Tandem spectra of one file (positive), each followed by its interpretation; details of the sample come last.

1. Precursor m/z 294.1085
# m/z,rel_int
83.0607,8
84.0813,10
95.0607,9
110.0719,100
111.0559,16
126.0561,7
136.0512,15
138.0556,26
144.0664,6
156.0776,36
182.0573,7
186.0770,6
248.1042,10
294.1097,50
Fragments: 156.0776 C6H10N3O2+, 138.0556 C7H8NO2+, 111.0559 C5H7N2O+, 110.0719 C5H8N3+. The ion is C13H16N3O5+. Likely class: Carboxylic acids and derivatives. (p = 0.97). Eluted at 1.1 min.

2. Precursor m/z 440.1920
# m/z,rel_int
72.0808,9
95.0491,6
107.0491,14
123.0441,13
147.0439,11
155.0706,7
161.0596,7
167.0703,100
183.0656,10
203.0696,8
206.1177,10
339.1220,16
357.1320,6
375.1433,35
Fragment formulas: 375.1433 C20H23O7+, 167.0703 C9H11O3+. C21H30NO9+; most likely C21H26O9 as [M+NH4]+. No structure assigned. (p = 1.00). Eluted at 4.0 min.

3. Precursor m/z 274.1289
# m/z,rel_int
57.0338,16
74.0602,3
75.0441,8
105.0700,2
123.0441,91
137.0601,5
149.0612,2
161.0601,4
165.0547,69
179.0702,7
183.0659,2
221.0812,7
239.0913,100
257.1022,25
Main product ions: 257.1022 C12H17O6+, 239.0913 C12H15O5+, 165.0547 C9H9O3+, 123.0441 C7H7O2+, 75.0441 C3H7O2+, 57.0338 C3H5O+. C12H20NO6+; most likely C12H16O6 as [M+NH4]+. No structure assigned. (p = 1.00). Eluted at 3.7 min.

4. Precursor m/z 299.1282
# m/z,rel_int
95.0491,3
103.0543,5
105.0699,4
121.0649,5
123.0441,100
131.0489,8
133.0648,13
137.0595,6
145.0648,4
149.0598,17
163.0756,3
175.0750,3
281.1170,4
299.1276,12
Main product ions: 149.0598 C9H9O2+, 133.0648 C9H9O+, 131.0489 C9H7O+, 123.0441 C7H7O2+. The ion is C18H19O4+. (p = 1.00). Eluted at 4.0 min.

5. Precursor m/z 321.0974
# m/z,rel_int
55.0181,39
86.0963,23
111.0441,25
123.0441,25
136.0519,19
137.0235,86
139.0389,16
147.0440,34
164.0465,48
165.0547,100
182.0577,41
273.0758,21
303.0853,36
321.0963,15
Fragments: 165.0547 C9H9O3+, 137.0235 C7H5O3+. Formula only (level 4): C16H16O7, [M+H]+. Eluted at 3.7 min.

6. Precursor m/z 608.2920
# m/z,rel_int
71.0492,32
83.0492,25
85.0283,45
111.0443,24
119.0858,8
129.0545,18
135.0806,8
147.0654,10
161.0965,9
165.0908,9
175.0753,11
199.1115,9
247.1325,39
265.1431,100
Assigned ions: 265.1431 C15H21O4+, 85.0283 C4H5O2+. The ion is C27H46NO14+. (p = 1.00). Eluted at 3.5 min.

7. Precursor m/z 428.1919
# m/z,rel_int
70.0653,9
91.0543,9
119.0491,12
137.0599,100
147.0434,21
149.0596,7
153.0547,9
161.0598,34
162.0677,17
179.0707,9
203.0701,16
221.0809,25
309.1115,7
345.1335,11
Assigned ions: 221.0809 C12H13O4+, 203.0701 C12H11O3+, 161.0598 C10H9O2+, 147.0434 C9H7O2+, 137.0599 C8H9O2+, 119.0491 C8H7O+. C20H30NO9+; most likely C20H26O9 as [M+NH4]+. No structure assigned. (p = 0.96). Eluted at 3.2 min.
Possible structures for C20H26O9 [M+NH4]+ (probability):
  COc1cc(C(O)C(CO)Oc2ccc(C(O)C(O)CO)cc2OC)ccc1O, p=0.49
  not listed, p=0.51

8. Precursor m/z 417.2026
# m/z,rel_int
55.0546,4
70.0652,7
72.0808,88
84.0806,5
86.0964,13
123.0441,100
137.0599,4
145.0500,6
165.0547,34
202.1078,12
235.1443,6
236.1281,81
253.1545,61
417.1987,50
C22H29N2O6+; most likely C22H28N2O6 as [M+H]+. No structure assigned. Likely class: Phenols. (p = 1.00). Eluted at 4.0 min.
Possible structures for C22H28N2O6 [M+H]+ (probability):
  O=C(CCc1ccc(O)c(O)c1)NCCCCNC(=O)CCc1ccc(O)c(O)c1 (in silico), p=0.20
  O=C(CCc1ccc(O)cc1O)NCCCCNC(=O)CCc1ccc(O)cc1O, p=0.04
  not listed, p=0.76

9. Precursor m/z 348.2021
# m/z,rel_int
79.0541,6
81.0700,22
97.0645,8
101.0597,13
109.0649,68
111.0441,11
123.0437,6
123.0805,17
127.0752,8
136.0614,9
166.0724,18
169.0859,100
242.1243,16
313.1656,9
C16H30NO7+; most likely C16H26O7 as [M+NH4]+. No structure assigned. (p = 0.85). Eluted at 4.2 min.

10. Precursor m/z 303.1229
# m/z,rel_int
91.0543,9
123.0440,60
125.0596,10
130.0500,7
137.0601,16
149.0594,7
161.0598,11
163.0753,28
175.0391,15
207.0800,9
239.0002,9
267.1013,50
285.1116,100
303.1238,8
Assigned ions: 285.1116 C17H17O4+, 267.1013 C17H15O3+, 123.0440 C7H7O2+. The ion is C17H19O5+. (p = 0.99). Eluted at 3.9 min.

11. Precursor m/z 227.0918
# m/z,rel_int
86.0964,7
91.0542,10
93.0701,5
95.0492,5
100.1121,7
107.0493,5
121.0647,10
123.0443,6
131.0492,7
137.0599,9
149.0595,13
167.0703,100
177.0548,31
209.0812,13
Fragments: 177.0548 C10H9O3+, 167.0703 C9H11O3+. C11H15O5+; most likely C11H14O5 as [M+H]+. No structure assigned. (p = 0.95). Eluted at 3.6 min.

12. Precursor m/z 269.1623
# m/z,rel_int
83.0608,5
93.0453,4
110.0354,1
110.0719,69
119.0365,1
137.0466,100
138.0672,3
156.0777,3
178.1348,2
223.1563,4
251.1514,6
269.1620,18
Main product ions: 137.0466 C5H5N4O+, 110.0719 C5H8N3+. C12H21N4O3+; most likely C12H20N4O3 as [M+H]+. No structure assigned. Likely class: Carboxylic acids and derivatives. (p = 0.97). Eluted at 1.1 min.
Possible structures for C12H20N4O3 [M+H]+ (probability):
  Histidinyl-Isoleucine, CCC(C)C(NC(=O)C(N)Cc1c[nH]cn1)C(=O)O, p=0.12
  Histidinyl-Leucine, CC(C)CC(NC(=O)C(N)Cc1c[nH]cn1)C(=O)O, p=0.10
  not listed, p=0.78

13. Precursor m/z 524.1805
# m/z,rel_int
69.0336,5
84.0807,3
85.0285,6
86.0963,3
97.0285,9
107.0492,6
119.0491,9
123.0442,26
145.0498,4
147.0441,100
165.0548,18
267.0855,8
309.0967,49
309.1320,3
Main product ions: 309.0967 C15H17O7+, 165.0548 C9H9O3+, 147.0441 C9H7O2+, 123.0442 C7H7O2+. Formula only (level 4): ion C21H34NO12S+; adduct uncertain. Eluted at 3.7 min.

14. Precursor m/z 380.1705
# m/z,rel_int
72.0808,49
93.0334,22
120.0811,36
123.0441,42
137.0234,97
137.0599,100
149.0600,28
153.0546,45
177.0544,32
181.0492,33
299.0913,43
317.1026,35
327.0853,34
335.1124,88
Peaks explained: 335.1124 C17H19O7+, 137.0599 C8H9O2+, 137.0234 C7H5O3+, 72.0808 C4H10N+. The ion is C19H26NO7+. (p = 0.97). Eluted at 3.9 min.

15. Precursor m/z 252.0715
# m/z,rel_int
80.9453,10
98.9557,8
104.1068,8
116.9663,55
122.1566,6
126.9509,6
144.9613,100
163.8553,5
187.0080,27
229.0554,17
Unassigned. Eluted at 1.7 min.

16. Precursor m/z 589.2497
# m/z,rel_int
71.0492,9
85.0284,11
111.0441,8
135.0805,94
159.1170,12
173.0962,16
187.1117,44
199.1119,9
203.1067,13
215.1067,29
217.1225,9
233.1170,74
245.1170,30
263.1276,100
Peaks explained: 263.1276 C15H19O4+, 245.1170 C15H17O3+, 233.1170 C14H17O3+, 215.1067 C14H15O2+, 187.1117 C13H15O+, 135.0805 C9H11O+. The ion is C27H41O14+. Likely class: Prenol lipids. (p = 1.00). Eluted at 4.2 min.

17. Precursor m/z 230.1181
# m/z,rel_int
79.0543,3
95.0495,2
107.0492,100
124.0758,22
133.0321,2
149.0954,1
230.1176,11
Main product ions: 124.0758 C7H10NO+, 107.0492 C7H7O+. The ion is C14H16NO2+. (p = 1.00). Eluted at 4.1 min.

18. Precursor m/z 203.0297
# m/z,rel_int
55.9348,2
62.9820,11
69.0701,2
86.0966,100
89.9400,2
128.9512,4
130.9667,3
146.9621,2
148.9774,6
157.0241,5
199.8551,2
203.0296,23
Unknown. Eluted at 1.4 min.

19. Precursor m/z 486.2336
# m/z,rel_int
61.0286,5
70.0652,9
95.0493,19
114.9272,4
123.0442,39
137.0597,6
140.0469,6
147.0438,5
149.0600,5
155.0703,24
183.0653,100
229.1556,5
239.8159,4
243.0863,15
Main product ions: 183.0653 C9H11O4+, 123.0442 C7H7O2+. C23H36NO10+; most likely C23H32O10 as [M+NH4]+. No structure assigned. (p = 0.98). Eluted at 3.6 min.

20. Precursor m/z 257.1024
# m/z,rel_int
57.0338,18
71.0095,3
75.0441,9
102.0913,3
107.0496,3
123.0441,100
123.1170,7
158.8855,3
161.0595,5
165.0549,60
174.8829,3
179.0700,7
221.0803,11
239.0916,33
Main product ions: 165.0549 C9H9O3+, 123.0441 C7H7O2+. The ion is C12H17O6+. Likely class: Glycerolipids. (p = 1.00). Eluted at 3.7 min.

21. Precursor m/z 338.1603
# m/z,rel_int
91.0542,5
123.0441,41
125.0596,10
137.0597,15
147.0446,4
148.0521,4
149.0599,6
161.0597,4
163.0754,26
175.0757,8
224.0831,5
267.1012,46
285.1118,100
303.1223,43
Fragments: 285.1118 C17H17O4+, 267.1012 C17H15O3+. The ion is C17H24NO6+. (p = 0.99). Eluted at 4.0 min.

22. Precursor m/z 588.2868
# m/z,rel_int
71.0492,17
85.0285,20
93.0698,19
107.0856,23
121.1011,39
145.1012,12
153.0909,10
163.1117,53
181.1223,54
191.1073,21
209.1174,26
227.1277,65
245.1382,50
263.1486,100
Assigned ions: 263.1486 C12H23O6+, 227.1277 C12H19O4+, 181.1223 C11H17O2+, 163.1117 C11H15O+. The ion is C24H46NO15+. (p = 0.93). Eluted at 3.9 min.

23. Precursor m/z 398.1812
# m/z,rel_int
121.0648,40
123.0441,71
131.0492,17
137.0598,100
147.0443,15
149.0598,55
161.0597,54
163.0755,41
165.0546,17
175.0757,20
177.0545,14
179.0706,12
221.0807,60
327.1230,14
Assigned ions: 221.0807 C12H13O4+, 163.0755 C10H11O2+, 161.0597 C10H9O2+, 149.0598 C9H9O2+, 137.0598 C8H9O2+, 123.0441 C7H7O2+. C19H28NO8+; most likely C19H24O8 as [M+NH4]+. No structure assigned. (p = 0.99). Eluted at 3.6 min.

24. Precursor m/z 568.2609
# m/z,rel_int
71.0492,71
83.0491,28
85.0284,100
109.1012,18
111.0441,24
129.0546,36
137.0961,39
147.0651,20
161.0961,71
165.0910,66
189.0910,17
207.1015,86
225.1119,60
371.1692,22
Fragments: 207.1015 C12H15O3+, 85.0284 C4H5O2+. C24H42NO14+; most likely C24H38O14 as [M+NH4]+. No structure assigned. (p = 0.99). Eluted at 4.1 min.

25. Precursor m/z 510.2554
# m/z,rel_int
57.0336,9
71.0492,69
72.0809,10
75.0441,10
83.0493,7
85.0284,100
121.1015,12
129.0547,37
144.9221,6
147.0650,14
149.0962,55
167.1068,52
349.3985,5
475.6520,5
Main product ions: 149.0962 C10H13O+, 85.0284 C4H5O2+, 71.0492 C4H7O+. C22H40NO12+; most likely C22H36O12 as [M+NH4]+. No structure assigned. (p = 0.98). Eluted at 3.5 min.

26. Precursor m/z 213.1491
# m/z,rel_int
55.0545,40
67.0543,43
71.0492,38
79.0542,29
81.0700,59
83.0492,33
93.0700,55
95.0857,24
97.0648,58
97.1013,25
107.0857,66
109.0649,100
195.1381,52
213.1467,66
Unassigned. Eluted at 4.1 min.

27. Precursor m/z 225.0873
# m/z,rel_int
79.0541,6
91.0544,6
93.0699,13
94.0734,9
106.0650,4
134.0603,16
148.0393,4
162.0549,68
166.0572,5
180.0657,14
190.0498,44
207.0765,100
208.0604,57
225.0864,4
Peaks explained: 208.0604 C10H10NO4+, 207.0765 C10H11N2O3+, 190.0498 C10H8NO3+, 162.0549 C9H8NO2+. The ion is C10H13N2O4+. (p = 1.00). Eluted at 3.5 min.

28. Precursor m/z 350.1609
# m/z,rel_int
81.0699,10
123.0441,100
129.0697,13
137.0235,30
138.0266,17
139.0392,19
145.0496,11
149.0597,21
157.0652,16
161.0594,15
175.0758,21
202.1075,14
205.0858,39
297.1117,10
Fragments: 205.0858 C12H13O3+, 123.0441 C7H7O2+. C18H24NO6+; most likely C18H20O6 as [M+NH4]+. No structure assigned. (p = 0.97). Eluted at 4.1 min.

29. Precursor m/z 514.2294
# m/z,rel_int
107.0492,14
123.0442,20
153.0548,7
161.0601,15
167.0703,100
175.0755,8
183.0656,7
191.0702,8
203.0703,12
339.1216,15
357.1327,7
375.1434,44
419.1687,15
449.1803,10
Peaks explained: 419.1687 C22H27O8+, 203.0703 C12H11O3+, 167.0703 C9H11O3+, 161.0601 C10H9O2+, 123.0442 C7H7O2+, 107.0492 C7H7O+. C24H36NO11+; most likely C24H32O11 as [M+NH4]+. No structure assigned. (p = 0.97). Eluted at 3.9 min.

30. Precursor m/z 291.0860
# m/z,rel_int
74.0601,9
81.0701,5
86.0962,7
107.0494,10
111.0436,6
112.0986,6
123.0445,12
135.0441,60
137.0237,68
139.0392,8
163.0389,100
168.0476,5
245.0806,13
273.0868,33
Main product ions: 163.0389 C9H7O3+, 137.0237 C7H5O3+. The ion is C15H15O6+. (p = 1.00). Eluted at 3.4 min.

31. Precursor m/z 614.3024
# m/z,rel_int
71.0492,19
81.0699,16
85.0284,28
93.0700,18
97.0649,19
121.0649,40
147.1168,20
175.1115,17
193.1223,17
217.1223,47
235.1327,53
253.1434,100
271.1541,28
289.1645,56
Main product ions: 289.1645 C14H25O6+, 253.1434 C14H21O4+. C26H48NO15+; most likely C26H44O15 as [M+NH4]+. No structure assigned. Likely class: Fatty Acyls. (p = 0.97). Eluted at 4.1 min.

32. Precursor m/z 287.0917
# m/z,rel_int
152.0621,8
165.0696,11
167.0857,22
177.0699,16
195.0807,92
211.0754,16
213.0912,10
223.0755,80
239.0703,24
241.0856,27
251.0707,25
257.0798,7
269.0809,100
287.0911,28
Peaks explained: 269.0809 C16H13O4+, 195.0807 C14H11O+. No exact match. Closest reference: Hydrangenol, O=C1OC(c2ccc(O)cc2)Cc2cccc(O)c21 ([M+H]+ 257.0808), shifted by +30.0106 (+CH2O). Likely C16H14O5, observed as [M+H]+. The scaffold is a hypothesis. Eluted at 4.1 min.

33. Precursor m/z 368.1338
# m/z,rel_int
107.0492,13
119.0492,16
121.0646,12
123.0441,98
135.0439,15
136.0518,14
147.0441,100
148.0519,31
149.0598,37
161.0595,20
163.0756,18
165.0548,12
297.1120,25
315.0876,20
Fragment formulas: 315.0876 C17H15O6+, 163.0756 C10H11O2+, 161.0595 C10H9O2+, 149.0598 C9H9O2+, 147.0441 C9H7O2+, 123.0441 C7H7O2+. C17H22NO8+; most likely C17H18O8 as [M+NH4]+. No structure assigned. (p = 0.96). Eluted at 3.6 min.

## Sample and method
Sample origin: Mus musculus
MS platform: Q Exactive
Study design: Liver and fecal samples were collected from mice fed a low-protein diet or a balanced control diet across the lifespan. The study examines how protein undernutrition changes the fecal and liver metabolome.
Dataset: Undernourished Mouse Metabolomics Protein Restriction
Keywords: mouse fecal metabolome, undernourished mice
